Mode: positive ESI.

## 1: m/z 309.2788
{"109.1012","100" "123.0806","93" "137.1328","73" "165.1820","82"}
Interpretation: Ion formula C20H37O2+; adduct and structure open. Observed at 2.5 min. Collision energy 30.
Peak formulas, by exact mass: 137.1328 = C10H17+; 123.0806 = C8H11O+; 109.1012 = C8H13+

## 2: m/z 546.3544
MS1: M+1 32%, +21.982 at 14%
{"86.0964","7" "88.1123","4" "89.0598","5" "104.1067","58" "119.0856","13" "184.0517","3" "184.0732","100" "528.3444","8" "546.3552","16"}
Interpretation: Fragments are those of a lysophosphatidylcholine. Mass fits LPC 20:3, C28H52NO7P, as [M+H]+. Observed at 2.8 min. Collision energy 30.
Peak formulas, by exact mass: 546.3552 = precursor; 528.3444 = C28H51NO6P+; 184.0732 = C5H15NO4P+; 119.0856 = C9H11+; 104.1067 = C5H14NO+; 86.0964 = C5H12N+

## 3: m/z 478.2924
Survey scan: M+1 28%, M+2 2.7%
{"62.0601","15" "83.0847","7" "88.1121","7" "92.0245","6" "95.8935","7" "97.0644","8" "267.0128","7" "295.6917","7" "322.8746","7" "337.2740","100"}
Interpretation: lysophosphatidylethanolamine; LPE 18:2; C23H44NO7P; [M+H]+. Observed at 2.7 min. Collision energy 30.
Peak formulas, by exact mass: 337.2740 = C21H37O3+; 97.0644 = C6H9O+; 88.1121 = C5H14N+; 83.0847 = C6H11+; 62.0601 = C2H8NO+

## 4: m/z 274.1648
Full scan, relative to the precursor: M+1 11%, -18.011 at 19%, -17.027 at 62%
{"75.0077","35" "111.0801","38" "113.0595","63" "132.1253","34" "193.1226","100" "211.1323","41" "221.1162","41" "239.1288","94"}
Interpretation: C13H24NO5+; most likely C13H20O5 as [M+NH4]+. No structure assigned. Observed at 2.7 min. Collision energy 30.
Peak formulas, by exact mass: 221.1162 = C13H17O3+; 211.1323 = C12H19O3+; 193.1226 = C12H17O2+; 113.0595 = C6H9O2+; 111.0801 = C7H11O+; 75.0077 = C2H3O3+

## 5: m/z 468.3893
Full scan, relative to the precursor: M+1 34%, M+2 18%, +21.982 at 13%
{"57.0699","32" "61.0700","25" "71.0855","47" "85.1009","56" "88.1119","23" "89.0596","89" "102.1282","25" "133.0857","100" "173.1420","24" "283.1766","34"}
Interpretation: Ion formula C24H54NO7+; adduct and structure open. Observed at 2.7 min. Collision energy 30.
Peak formulas, by exact mass: 85.1009 = C6H13+; 71.0855 = C5H11+; 57.0699 = C4H9+

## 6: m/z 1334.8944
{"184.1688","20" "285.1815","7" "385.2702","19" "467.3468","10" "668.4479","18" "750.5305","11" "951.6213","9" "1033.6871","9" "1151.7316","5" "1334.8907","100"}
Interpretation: No confident match or formula. Observed at 2.6 min. Collision energy 30.

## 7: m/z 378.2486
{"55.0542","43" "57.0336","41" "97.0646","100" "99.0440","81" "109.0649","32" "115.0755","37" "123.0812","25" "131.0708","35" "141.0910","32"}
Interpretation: Ion formula C18H36NO7+; adduct and structure open. Observed at 2.6 min. Collision energy 30.
Peak formulas, by exact mass: 141.0910 = C8H13O2+; 131.0708 = C6H11O3+; 123.0812 = C8H11O+; 115.0755 = C6H11O2+; 109.0649 = C7H9O+; 99.0440 = C5H7O2+; 97.0646 = C6H9O+; 57.0336 = C3H5O+; 55.0542 = C4H7+

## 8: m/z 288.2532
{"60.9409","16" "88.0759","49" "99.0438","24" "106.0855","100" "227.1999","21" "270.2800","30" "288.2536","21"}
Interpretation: Lauryl diethanolamide, CCCCCCCCCCCC(=O)N(CCO)CCO or a close isomer (C16H33NO3, [M+H]+). Observed at 2.9 min. Collision energy 30.
Peak formulas, by exact mass: 288.2536 = precursor; 227.1999 = C14H27O2+; 106.0855 = C4H12NO2+; 99.0438 = C5H7O2+; 88.0759 = C4H10NO+
Ranked candidates for C16H33NO3 [M+H]+: 0.15 Lauryl diethanolamide, CCCCCCCCCCCC(=O)N(CCO)CCO; 0.85 not listed

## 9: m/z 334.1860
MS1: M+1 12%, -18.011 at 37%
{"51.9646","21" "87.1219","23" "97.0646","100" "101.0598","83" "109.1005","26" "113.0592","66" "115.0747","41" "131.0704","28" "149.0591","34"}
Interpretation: Ion formula C15H28NO7+; adduct and structure open. Observed at 2.7 min. Collision energy 30.
Peak formulas, by exact mass: 149.0591 = C9H9O2+; 131.0704 = C6H11O3+; 115.0747 = C6H11O2+; 113.0592 = C6H9O2+; 109.1005 = C8H13+; 101.0598 = C5H9O2+; 97.0646 = C6H9O+

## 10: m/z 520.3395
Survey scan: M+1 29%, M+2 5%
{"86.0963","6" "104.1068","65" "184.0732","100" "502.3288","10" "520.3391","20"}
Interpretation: Fragments are those of a lysophosphatidylcholine. Mass fits LPC 18:2, C26H50NO7P, as [M+H]+. The chain is known only by its carbons and double bonds. Observed at 2.6 min. Collision energy 30.
Peak formulas, by exact mass: 520.3391 = precursor; 502.3288 = C26H49NO6P+; 184.0732 = C5H15NO4P+; 104.1068 = C5H14NO+; 86.0963 = C5H12N+

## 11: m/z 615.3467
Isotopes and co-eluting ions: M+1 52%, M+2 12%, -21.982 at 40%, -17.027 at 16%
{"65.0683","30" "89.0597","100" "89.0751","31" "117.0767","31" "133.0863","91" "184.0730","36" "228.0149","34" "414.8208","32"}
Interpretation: No confident match or formula. Observed at 2.8 min. Collision energy 30.

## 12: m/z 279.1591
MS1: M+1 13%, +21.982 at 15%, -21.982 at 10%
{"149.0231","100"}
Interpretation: Ion formula C16H23O4+; adduct and structure open. Observed at 2.8 min. Collision energy 30.
Peak formulas, by exact mass: 149.0231 = C8H5O3+
Ranked candidates for C16H22O4 [M+H]+: 0.26 Dibutyl phthalate, CCCCOC(=O)c1ccccc1C(=O)OCCCC; 0.12 Diisobutyl phthalate, CC(C)COC(=O)c1ccccc1C(=O)OCC(C)C; 0.09 Octyl hydrogen phthalate, CCCCCCCCOC(=O)c1ccccc1C(=O)O; 0.05 MEHP, CCCCC(CC)COC(=O)c1ccccc1C(=O)O; 0.48 not listed

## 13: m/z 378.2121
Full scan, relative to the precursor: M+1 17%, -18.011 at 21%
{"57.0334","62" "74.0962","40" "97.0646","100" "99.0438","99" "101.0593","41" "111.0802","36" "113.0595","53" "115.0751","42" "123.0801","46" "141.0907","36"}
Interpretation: Ion formula C17H32NO8+; adduct and structure open. Observed at 2.6 min. Collision energy 30.
Peak formulas, by exact mass: 141.0907 = C8H13O2+; 123.0801 = C8H11O+; 115.0751 = C6H11O2+; 113.0595 = C6H9O2+; 111.0802 = C7H11O+; 101.0593 = C5H9O2+; 99.0438 = C5H7O2+; 97.0646 = C6H9O+; 57.0334 = C3H5O+

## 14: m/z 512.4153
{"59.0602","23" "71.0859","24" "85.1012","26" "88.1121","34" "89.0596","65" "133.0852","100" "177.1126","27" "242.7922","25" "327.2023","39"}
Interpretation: Ion formula C26H58NO8+; adduct and structure open. Observed at 2.5 min. Collision energy 30.
Peak formulas, by exact mass: 177.1126 = C8H17O4+; 133.0852 = C6H13O3+; 89.0596 = C4H9O2+; 85.1012 = C6H13+; 71.0859 = C5H11+

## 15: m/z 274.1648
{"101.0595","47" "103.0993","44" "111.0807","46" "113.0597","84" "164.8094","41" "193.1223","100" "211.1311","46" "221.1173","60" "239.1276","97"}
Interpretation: Ion formula C13H24NO5+; adduct and structure open. Observed at 2.6 min. Collision energy 30.
Peak formulas, by exact mass: 239.1276 = C13H19O4+; 221.1173 = C13H17O3+; 193.1223 = C12H17O2+; 113.0597 = C6H9O2+; 111.0807 = C7H11O+; 101.0595 = C5H9O2+

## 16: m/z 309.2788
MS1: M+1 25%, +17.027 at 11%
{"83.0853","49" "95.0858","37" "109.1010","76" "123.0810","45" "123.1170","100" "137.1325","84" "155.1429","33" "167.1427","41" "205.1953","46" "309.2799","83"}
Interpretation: Ion formula C20H37O2+; adduct and structure open. Observed at 2.8 min. Collision energy 30.
Peak formulas, by exact mass: 309.2799 = precursor; 205.1953 = C15H25+; 167.1427 = C11H19O+; 155.1429 = C10H19O+; 137.1325 = C10H17+; 123.1170 = C9H15+; 123.0810 = C8H11O+; 109.1010 = C8H13+; 95.0858 = C7H11+; 83.0853 = C6H11+

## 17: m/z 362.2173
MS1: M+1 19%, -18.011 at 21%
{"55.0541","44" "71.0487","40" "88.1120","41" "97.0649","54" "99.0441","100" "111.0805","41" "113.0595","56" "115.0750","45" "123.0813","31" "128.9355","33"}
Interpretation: Ion formula C17H32NO7+; adduct and structure open. Observed at 2.8 min. Collision energy 30.
Peak formulas, by exact mass: 115.0750 = C6H11O2+; 113.0595 = C6H9O2+; 111.0805 = C7H11O+; 99.0441 = C5H7O2+; 97.0649 = C6H9O+; 71.0487 = C4H7O+; 55.0541 = C4H7+

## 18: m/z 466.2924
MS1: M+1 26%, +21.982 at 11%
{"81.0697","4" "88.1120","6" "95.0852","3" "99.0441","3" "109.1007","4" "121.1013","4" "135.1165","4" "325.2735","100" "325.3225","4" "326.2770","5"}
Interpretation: LPE 17:1, C22H44NO7P, [M+H]+; lysophosphatidylethanolamine by its class-specific fragments. Observed at 2.7 min. Collision energy 30.
Peak formulas, by exact mass: 325.2735 = C20H37O3+; 121.1013 = C9H13+; 88.1120 = C5H14N+

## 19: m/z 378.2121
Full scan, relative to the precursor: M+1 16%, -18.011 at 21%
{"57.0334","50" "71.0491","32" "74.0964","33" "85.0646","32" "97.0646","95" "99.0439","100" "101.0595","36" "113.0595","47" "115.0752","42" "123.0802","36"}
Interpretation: Ion formula C17H32NO8+; adduct and structure open. Observed at 2.7 min. Collision energy 30.
Peak formulas, by exact mass: 123.0802 = C8H11O+; 115.0752 = C6H11O2+; 113.0595 = C6H9O2+; 101.0595 = C5H9O2+; 99.0439 = C5H7O2+; 97.0646 = C6H9O+; 85.0646 = C5H9O+; 71.0491 = C4H7O+; 57.0334 = C3H5O+

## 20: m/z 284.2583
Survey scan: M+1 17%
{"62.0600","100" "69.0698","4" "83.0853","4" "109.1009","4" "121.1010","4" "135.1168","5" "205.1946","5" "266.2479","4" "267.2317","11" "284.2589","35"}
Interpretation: NAE 15:1, C17H33NO2, [M+H]+; N-acylethanolamine by its class-specific fragments. Observed at 2.8 min. Collision energy 30.
Peak formulas, by exact mass: 284.2589 = precursor; 267.2317 = C17H31O2+; 266.2479 = C17H32NO+; 205.1946 = C15H25+; 135.1168 = C10H15+; 121.1010 = C9H13+; 69.0698 = C5H9+; 62.0600 = C2H8NO+

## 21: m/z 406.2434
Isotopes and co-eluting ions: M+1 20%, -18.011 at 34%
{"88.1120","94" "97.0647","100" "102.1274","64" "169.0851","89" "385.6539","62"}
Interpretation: Ion formula C19H36NO8+; adduct and structure open. Observed at 2.7 min. Collision energy 30.
Peak formulas, by exact mass: 169.0851 = C9H13O3+; 102.1274 = C6H16N+; 97.0647 = C6H9O+; 88.1120 = C5H14N+

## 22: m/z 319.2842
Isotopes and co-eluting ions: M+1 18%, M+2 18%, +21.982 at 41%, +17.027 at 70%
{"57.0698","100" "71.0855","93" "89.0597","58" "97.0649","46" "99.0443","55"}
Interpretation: C18H39O4+; most likely C18H38O4 as [M+H]+. No structure assigned. Observed at 2.8 min. Collision energy 30.
Peak formulas, by exact mass: 99.0443 = C5H7O2+; 97.0649 = C6H9O+; 71.0855 = C5H11+; 57.0698 = C4H9+
Ranked candidates for C18H38O4 [M+H]+: 0.28 Triethylene Glycol Monododecyl Ether, CCCCCCCCCCCCOCCOCCOCCO; 0.72 not listed

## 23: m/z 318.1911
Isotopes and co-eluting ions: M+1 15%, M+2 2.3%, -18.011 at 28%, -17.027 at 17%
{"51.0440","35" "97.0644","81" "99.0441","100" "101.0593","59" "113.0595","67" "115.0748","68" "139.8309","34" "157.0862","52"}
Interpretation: C15H28NO6+; most likely C15H24O6 as [M+NH4]+. No structure assigned. Observed at 2.7 min. Collision energy 30.
Peak formulas, by exact mass: 157.0862 = C8H13O3+; 115.0748 = C6H11O2+; 113.0595 = C6H9O2+; 101.0593 = C5H9O2+; 99.0441 = C5H7O2+; 97.0644 = C6H9O+

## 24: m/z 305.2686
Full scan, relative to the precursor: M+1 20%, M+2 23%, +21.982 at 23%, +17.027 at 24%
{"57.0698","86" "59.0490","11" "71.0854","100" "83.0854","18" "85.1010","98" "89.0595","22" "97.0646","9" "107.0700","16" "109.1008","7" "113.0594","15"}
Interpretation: C17H37O4+; most likely C17H36O4 as [M+H]+. No structure assigned. Observed at 2.6 min. Collision energy 30.
Peak formulas, by exact mass: 113.0594 = C6H9O2+; 109.1008 = C8H13+; 107.0700 = C4H11O3+; 97.0646 = C6H9O+; 85.1010 = C6H13+; 83.0854 = C6H11+; 71.0854 = C5H11+; 59.0490 = C3H7O+; 57.0698 = C4H9+
Ranked candidates for C17H36O4 [M+H]+: 0.17 2-[2-(2-undecoxyethoxy)ethoxy]ethanol, CCCCCCCCCCCOCCOCCOCCO; 0.13 2-[2-[2-(8-methyldecoxy)ethoxy]ethoxy]ethanol, CCC(C)CCCCCCCOCCOCCOCCO; 0.70 not listed

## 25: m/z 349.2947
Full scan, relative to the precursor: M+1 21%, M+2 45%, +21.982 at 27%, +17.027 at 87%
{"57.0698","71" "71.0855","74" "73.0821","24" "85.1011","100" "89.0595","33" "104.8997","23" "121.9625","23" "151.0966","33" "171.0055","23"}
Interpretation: C19H41O5+; most likely C19H40O5 as [M+H]+. No structure assigned. Observed at 2.5 min. Collision energy 30.
Peak formulas, by exact mass: 151.0966 = C6H15O4+; 85.1011 = C6H13+; 71.0855 = C5H11+; 57.0698 = C4H9+

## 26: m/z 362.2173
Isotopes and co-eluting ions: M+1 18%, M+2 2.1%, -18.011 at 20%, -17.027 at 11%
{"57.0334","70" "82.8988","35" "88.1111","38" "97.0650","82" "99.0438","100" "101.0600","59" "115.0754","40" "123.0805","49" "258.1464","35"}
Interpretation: Tentative composition C17H32NO7+. Observed at 2.6 min. Collision energy 30.
Peak formulas, by exact mass: 123.0805 = C8H11O+; 115.0754 = C6H11O2+; 101.0600 = C5H9O2+; 99.0438 = C5H7O2+; 97.0650 = C6H9O+; 57.0334 = C3H5O+

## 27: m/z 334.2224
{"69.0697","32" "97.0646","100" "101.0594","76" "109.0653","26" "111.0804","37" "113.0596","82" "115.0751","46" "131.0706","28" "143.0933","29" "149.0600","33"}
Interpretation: Ion formula C16H32NO6+; adduct and structure open. Observed at 2.6 min. Collision energy 30.
Peak formulas, by exact mass: 149.0600 = C9H9O2+; 131.0706 = C6H11O3+; 115.0751 = C6H11O2+; 113.0596 = C6H9O2+; 111.0804 = C7H11O+; 109.0653 = C7H9O+; 101.0594 = C5H9O2+; 97.0646 = C6H9O+; 69.0697 = C5H9+

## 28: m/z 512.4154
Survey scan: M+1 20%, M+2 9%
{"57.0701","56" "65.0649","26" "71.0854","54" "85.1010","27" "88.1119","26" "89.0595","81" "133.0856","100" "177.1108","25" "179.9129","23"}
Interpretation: Ion formula C26H58NO8+; adduct and structure open. Observed at 2.8 min. Collision energy 30.
Peak formulas, by exact mass: 133.0856 = C6H13O3+; 89.0595 = C4H9O2+; 85.1010 = C6H13+; 71.0854 = C5H11+; 57.0701 = C4H9+

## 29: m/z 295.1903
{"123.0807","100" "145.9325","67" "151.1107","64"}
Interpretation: Ion formula C17H27O4+; adduct and structure open. Observed at 2.7 min. Collision energy 30.
Peak formulas, by exact mass: 151.1107 = C10H15O+; 123.0807 = C8H11O+

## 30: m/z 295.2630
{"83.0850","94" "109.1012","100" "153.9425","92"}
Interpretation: Ion formula C19H35O2+; adduct and structure open. Observed at 2.6 min. Collision energy 30.
Peak formulas, by exact mass: 109.1012 = C8H13+; 83.0850 = C6H11+

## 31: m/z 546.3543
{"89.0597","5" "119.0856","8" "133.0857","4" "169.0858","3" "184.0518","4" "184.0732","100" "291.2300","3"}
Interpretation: Ion formula C28H53NO7P+; adduct and structure open. Observed at 2.6 min. Collision energy 30.
Peak formulas, by exact mass: 184.0732 = C5H15NO4P+; 119.0856 = C9H11+

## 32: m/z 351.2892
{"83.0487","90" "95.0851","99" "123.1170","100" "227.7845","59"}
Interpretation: Ion formula C22H39O3+; adduct and structure open. Observed at 2.5 min. Collision energy 30.
Peak formulas, by exact mass: 123.1170 = C9H15+; 95.0851 = C7H11+; 83.0487 = C5H7O+
Ranked candidates for C22H38O3 [M+H]+: 0.13 COC(=O)C1(C)CCCC2(C)C3CC(CO)C(C(C)C)CC3CCC12; 0.05 CC(=O)OCC1CCOC2(C)CCC3C(C)(C)CCCC3(C)C2CC1; 0.03 1-oxacyclotricos-20-ene-2,23-dione, O=C1CC=CCCCCCCCCCCCCCCCCCC(=O)O1; 0.79 not listed

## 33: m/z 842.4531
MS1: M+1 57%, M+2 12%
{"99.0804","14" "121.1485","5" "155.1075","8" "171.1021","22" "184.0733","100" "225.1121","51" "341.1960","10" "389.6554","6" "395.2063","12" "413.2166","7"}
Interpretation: Not annotated. Observed at 2.6 min. Collision energy 30.

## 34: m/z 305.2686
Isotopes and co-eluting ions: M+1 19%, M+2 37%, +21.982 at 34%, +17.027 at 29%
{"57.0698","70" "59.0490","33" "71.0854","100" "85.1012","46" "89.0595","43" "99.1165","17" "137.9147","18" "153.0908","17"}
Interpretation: C17H37O4+; most likely C17H36O4 as [M+H]+. No structure assigned. Observed at 2.7 min. Collision energy 30.
Peak formulas, by exact mass: 99.1165 = C7H15+; 85.1012 = C6H13+; 71.0854 = C5H11+; 59.0490 = C3H7O+; 57.0698 = C4H9+
Ranked candidates for C17H36O4 [M+H]+: 0.17 2-[2-(2-undecoxyethoxy)ethoxy]ethanol, CCCCCCCCCCCOCCOCCOCCO; 0.13 2-[2-[2-(8-methyldecoxy)ethoxy]ethoxy]ethanol, CCC(C)CCCCCCCOCCOCCOCCO; 0.70 not listed

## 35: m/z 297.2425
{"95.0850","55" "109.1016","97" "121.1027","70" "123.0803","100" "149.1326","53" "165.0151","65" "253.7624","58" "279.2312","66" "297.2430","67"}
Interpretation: Ion formula C18H33O3+; adduct and structure open. Observed at 2.8 min. Collision energy 30.
Peak formulas, by exact mass: 297.2430 = precursor; 279.2312 = C18H31O2+; 149.1326 = C11H17+; 123.0803 = C8H11O+; 109.1016 = C8H13+; 95.0850 = C7H11+

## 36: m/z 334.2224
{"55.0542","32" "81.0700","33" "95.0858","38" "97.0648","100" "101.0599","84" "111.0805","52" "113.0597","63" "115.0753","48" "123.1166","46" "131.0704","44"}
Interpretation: Ion formula C16H32NO6+; adduct and structure open. Observed at 2.7 min. Collision energy 30.
Peak formulas, by exact mass: 131.0704 = C6H11O3+; 123.1166 = C9H15+; 115.0753 = C6H11O2+; 113.0597 = C6H9O2+; 111.0805 = C7H11O+; 101.0599 = C5H9O2+; 97.0648 = C6H9O+; 95.0858 = C7H11+; 81.0700 = C6H9+; 55.0542 = C4H7+

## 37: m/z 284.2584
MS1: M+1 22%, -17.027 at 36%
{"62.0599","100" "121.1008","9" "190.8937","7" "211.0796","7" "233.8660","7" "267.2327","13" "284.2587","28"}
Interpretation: Level 3: NAE 15:1 | C17H33NO2 | [M+H]+. Observed at 2.6 min. Collision energy 30.
Peak formulas, by exact mass: 284.2587 = precursor; 121.1008 = C9H13+; 62.0599 = C2H8NO+

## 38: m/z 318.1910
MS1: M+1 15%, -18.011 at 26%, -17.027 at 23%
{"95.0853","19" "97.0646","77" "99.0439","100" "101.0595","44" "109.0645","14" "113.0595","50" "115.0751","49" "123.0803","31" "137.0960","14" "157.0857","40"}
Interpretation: Ion formula C15H28NO6+; adduct and structure open. Observed at 2.6 min. Collision energy 30.
Peak formulas, by exact mass: 157.0857 = C8H13O3+; 137.0960 = C9H13O+; 123.0803 = C8H11O+; 115.0751 = C6H11O2+; 113.0595 = C6H9O2+; 109.0645 = C7H9O+; 101.0595 = C5H9O2+; 99.0439 = C5H7O2+; 97.0646 = C6H9O+; 95.0853 = C7H11+

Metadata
Source: Caenorhabditis elegans
Mass spectrometer: Thermo Orbitrap ID-X Tribrid
Medium: NGM plates with OP50, 51 mM NaCl
Method: positive mode lipidomics, C18
Time: day 1 adult
Genotype: osm-8(dr170) mutant
Material: whole worms (day 1 adults)
Sample: chromatography: Reversed phase; Thermo Accucore Vanquish C18+ UHPLC (100 x 2.1mm, 1.5um)
Data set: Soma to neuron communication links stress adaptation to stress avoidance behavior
